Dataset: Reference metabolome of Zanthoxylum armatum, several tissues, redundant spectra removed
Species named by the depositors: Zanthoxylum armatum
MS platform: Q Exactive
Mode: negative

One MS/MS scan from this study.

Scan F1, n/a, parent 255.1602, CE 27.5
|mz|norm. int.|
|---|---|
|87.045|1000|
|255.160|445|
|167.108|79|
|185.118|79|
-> Ion C14H23O4-, likely [M-H]- of C14H24O4; structure open.
Assigned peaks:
  87.045 C4H7O2-
  167.108 C10H15O2- (loss of C4H8O2)
  185.118 C10H17O3- (loss of C4H6O)
  255.160 C14H23O4- (precursor)
